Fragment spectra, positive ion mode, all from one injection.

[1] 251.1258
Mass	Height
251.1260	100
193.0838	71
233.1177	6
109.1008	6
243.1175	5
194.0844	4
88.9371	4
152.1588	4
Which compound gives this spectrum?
The ion is C12H20NaO4+. Confidence 0.94. Eluted at 6.8 min.

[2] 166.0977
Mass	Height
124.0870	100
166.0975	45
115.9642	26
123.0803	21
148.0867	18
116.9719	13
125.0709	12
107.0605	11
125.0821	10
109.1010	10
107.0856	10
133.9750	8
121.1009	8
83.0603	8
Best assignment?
Ion C8H12N3O+, likely [M+H]+ of C8H11N3O; structure open. Confidence 0.92. Eluted at 9.3 min.

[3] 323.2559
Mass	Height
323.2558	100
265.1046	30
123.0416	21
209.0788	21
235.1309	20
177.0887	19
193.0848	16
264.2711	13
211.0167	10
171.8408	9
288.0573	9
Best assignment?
No annotation. Eluted at 6.8 min.

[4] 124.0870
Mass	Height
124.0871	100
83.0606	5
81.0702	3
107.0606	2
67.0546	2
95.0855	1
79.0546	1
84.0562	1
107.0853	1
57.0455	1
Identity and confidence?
The ion is C6H10N3+. Confidence 1.00. Eluted at 10.5 min.

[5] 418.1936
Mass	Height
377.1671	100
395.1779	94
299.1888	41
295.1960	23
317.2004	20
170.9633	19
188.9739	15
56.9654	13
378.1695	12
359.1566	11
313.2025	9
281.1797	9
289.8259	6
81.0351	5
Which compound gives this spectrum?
Not annotated. Eluted at 5.8 min.

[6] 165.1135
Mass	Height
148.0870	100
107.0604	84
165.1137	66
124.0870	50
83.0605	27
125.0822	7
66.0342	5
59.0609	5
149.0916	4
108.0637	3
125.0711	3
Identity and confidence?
Fragment formulas: 148.0870 C8H10N3+, 124.0870 C6H10N3+, 107.0604 C6H7N2+. The ion is C8H13N4+. Confidence 1.00. Eluted at 11.8 min.

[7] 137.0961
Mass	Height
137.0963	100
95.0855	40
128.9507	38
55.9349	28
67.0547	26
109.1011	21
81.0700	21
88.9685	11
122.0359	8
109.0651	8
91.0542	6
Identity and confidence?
The ion is C9H13O+. Confidence 1.00. Eluted at 5.7 min.

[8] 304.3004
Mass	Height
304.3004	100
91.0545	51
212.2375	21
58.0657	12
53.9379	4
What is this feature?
[M]+ of C21H38N: Benzododecinium, CCCCCCCCCCCC[N+](C)(C)Cc1ccccc1, or an isomer much like it. Class: Benzene and substituted derivatives. Confidence 0.97. Eluted at 6.3 min.
Structure candidates for C21H38N [M]+, most likely first: Benzododecinium, CCCCCCCCCCCC[N+](C)(C)Cc1ccccc1, p=0.97 | not listed, p=0.03

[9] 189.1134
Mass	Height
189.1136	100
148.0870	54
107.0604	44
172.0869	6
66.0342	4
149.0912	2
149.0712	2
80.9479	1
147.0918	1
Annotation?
Peaks explained: 172.0869 C10H10N3+, 148.0870 C8H10N3+, 107.0604 C6H7N2+, 66.0342 C4H4N+. The ion is C10H13N4+. Confidence 0.99. Eluted at 11.8 min.

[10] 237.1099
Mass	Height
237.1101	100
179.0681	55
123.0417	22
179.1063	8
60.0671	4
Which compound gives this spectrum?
Fragment formulas: 179.1063 C11H15O2+, 179.0681 C8H12NaO3+, 123.0417 C5H8NaO2+. The ion is C11H18NaO4+. Confidence 0.98. Eluted at 8.2 min.

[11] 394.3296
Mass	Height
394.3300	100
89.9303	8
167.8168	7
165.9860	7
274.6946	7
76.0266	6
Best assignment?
Not annotated. Eluted at 6.6 min.

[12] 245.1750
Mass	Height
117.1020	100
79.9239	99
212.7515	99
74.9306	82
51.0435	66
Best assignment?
Unknown. Eluted at 4.9 min.

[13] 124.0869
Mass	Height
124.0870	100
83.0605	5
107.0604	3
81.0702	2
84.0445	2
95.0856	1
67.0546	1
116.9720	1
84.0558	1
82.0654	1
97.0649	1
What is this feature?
Peaks explained: 107.0604 C6H7N2+, 84.0558 C3H6N3+, 83.0605 C4H7N2+, 82.0654 C5H8N+, 67.0546 C5H7+. The ion is C6H10N3+. Class: Diazines. Confidence 1.00. Eluted at 9.1 min.

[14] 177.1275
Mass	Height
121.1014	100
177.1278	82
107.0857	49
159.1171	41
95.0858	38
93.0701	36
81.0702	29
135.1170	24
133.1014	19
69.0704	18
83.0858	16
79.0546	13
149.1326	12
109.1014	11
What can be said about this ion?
Main product ions: 159.1171 C12H15+, 121.1014 C9H13+, 107.0857 C8H11+, 95.0858 C7H11+, 93.0701 C7H9+, 81.0702 C6H9+. The ion is C12H17O+. Confidence 1.00. Eluted at 4.5 min.

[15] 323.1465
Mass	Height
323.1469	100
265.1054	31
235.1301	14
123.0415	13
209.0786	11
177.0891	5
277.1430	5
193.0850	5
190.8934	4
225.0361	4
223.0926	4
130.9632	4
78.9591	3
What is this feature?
Peaks explained: 265.1054 C12H18NaO5+, 235.1301 C12H20NaO3+, 209.0786 C9H14NaO4+, 177.0891 C9H14NaO2+, 123.0415 C5H8NaO2+. Ion C15H24NaO6+, likely [M+Na]+ of C15H24O6; structure open. Confidence 0.95. Eluted at 8.6 min.

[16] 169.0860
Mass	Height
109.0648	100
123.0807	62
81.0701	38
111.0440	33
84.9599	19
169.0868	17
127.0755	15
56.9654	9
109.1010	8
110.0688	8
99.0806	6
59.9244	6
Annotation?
Ion C9H13O3+, likely [M+H]+ of C9H12O3; structure open. Confidence 0.88. Eluted at 5.8 min.
Structure candidates for C9H12O3 [M+H]+, most likely first: 3-methyl-2-(3-oxobutyl)-2H-furan-5-one, CC(=O)CCC1OC(=O)C=C1C, p=0.18 | 3,5-dimethyl-5-(2-oxopropyl)furan-2-one, CC(=O)CC1(C)C=C(C)C(=O)O1, p=0.14 | CC(=O)CCC1=C(C)COC1=O (in silico), p=0.07 | CC(=O)CC1OC(=O)C(C)=C1C (in silico), p=0.03 | not listed, p=0.58

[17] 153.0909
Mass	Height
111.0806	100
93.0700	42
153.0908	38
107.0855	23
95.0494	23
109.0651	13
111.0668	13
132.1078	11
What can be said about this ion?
The ion is C9H13O2+. Confidence 1.00. Eluted at 9.2 min.

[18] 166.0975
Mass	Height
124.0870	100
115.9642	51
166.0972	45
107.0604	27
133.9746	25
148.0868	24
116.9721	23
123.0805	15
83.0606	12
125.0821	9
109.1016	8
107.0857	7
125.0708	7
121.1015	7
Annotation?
Fragments: 148.0868 C8H10N3+, 124.0870 C6H10N3+, 107.0604 C6H7N2+. Ion C8H12N3O+, likely [M+H]+ of C8H11N3O; structure open. Confidence 0.93. Eluted at 8.8 min.

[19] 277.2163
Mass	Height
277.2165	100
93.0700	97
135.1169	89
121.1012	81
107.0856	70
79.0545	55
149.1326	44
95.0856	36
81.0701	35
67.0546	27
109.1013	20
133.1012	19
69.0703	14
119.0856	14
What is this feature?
The ion is C18H29O2+. Confidence 1.00. Eluted at 6.0 min.

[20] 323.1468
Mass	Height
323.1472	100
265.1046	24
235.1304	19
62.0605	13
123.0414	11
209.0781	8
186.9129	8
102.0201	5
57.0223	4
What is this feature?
Ion C15H24NaO6+, likely [M+Na]+ of C15H24O6; structure open. Confidence 0.94. Eluted at 6.9 min.
Structure candidates for C15H24O6 [M+Na]+, most likely first: C=CCOC1C(C2COC(C)(C)O2)OC2OC(C)(C)OC21, p=0.06 | C=CCC1(O)C(C2COC(C)(C)O2)OC2OC(C)(C)OC21, p=0.06 | C=CC1(O)C2OC(C)(C)OC2OC1(C)C1COC(C)(C)O1, p=0.03 | not listed, p=0.85

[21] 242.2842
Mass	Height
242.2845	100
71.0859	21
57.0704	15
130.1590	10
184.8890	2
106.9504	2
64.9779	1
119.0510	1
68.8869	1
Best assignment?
Peaks explained: 130.1590 C8H20N+, 71.0859 C5H11+, 57.0704 C4H9+. The ion is C16H36N+. Class: Organonitrogen compounds. Confidence 1.00. Eluted at 11.8 min.

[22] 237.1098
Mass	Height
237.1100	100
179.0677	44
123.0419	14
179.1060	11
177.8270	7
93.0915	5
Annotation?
Main product ions: 179.1060 C11H15O2+, 179.0677 C8H12NaO3+, 123.0419 C5H8NaO2+. The ion is C11H18NaO4+. Confidence 0.98. Eluted at 7.7 min.

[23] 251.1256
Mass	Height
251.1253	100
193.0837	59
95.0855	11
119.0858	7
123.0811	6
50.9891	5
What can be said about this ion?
The ion is C12H20NaO4+. Confidence 0.93. Eluted at 5.8 min.

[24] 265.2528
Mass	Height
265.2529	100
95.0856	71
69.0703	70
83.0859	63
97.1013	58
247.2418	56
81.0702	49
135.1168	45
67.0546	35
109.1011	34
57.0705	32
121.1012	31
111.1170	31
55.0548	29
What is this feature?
Neutral losses: H2O (water) to 247.2418. [M+H-H2O]+ of FA 18:1, C18H34O2; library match, given at the level the spectrum supports. Eluted at 6.8 min.

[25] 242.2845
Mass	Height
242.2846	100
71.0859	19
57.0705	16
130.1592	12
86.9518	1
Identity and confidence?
The ion is C16H36N+. Confidence 1.00. Eluted at 5.4 min.

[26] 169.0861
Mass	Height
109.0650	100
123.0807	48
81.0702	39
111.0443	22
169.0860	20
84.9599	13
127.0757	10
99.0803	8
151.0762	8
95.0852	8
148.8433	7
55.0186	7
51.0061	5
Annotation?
Ion C9H13O3+, likely [M+H]+ of C9H12O3; structure open. Confidence 0.88. Eluted at 6.3 min.
Structure candidates for C9H12O3 [M+H]+, most likely first: 3-methyl-2-(3-oxobutyl)-2H-furan-5-one, CC(=O)CCC1OC(=O)C=C1C, p=0.18 | 3,5-dimethyl-5-(2-oxopropyl)furan-2-one, CC(=O)CC1(C)C=C(C)C(=O)O1, p=0.14 | CC(=O)CCC1=C(C)COC1=O (in silico), p=0.07 | CC(=O)CC1OC(=O)C(C)=C1C (in silico), p=0.03 | not listed, p=0.58

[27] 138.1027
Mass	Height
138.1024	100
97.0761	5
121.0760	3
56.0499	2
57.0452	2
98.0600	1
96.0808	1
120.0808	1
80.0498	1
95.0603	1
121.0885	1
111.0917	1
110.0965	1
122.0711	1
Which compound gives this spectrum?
The ion is C7H12N3+. Confidence 1.00. Eluted at 11.8 min.

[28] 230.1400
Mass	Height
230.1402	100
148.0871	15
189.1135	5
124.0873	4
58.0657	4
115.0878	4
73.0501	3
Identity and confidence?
Assigned ions: 189.1135 C10H13N4+, 148.0871 C8H10N3+, 124.0873 C6H10N3+, 58.0657 C3H8N+. The ion is C12H16N5+. Confidence 1.00. Eluted at 8.6 min.

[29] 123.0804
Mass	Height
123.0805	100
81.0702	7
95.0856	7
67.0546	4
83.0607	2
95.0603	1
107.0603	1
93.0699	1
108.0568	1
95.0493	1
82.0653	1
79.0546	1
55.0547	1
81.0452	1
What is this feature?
Ion C8H11O+, likely [M+H]+ of C8H10O; structure open. Confidence 0.99. Eluted at 9.5 min.
Structure candidates for C8H10O [M+H]+, most likely first: 3,4-Xylenol, Cc1ccc(O)cc1C, p=0.08 | 2,6-Xylenol, Cc1cccc(C)c1O, p=0.06 | 4-Ethylphenol, CCc1ccc(O)cc1, p=0.05 | 2,4-dimethylphenol, Cc1ccc(O)c(C)c1, p=0.04 | 2,3-dimethylphenol, Cc1cccc(O)c1C, p=0.04 | not listed, p=0.73

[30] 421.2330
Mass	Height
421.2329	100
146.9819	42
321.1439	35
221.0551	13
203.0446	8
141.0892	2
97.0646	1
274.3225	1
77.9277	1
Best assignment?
Ion C18H39NaO7P+, likely [M+Na]+ of C18H39O7P; structure open. Class: Organic phosphoric acids and derivatives. Confidence 1.00. Eluted at 6.5 min.
Structure candidates for C18H39O7P [M+Na]+, most likely first: Tri(butoxyethyl)phosphate, CCCCOCCOP(=O)(OCCOCCCC)OCCOCCCC, p=0.17 | not listed, p=0.83

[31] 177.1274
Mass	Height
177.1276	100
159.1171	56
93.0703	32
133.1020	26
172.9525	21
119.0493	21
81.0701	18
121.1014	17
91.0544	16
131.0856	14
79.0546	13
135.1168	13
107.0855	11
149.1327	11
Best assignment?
The ion is C12H17O+. Confidence 1.00. Eluted at 5.4 min.

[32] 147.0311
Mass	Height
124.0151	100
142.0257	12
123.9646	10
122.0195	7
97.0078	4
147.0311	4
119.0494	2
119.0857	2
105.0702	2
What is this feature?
Unknown. Eluted at 4.6 min.

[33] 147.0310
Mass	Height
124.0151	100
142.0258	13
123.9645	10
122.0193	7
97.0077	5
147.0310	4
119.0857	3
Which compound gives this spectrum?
Unknown. Eluted at 5.1 min.

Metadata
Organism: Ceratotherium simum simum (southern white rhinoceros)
Mass spectrometer: Q Exactive
Extract: methanol-water (1:1)
Health: healthy
Latitude and longitude as deposited: 32.88 N, 117.23 W
Method: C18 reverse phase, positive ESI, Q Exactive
Setting: zoo
Sex: female
Material: feces
Study: SD Zoo - Rhino fecal samples 2019
Accession: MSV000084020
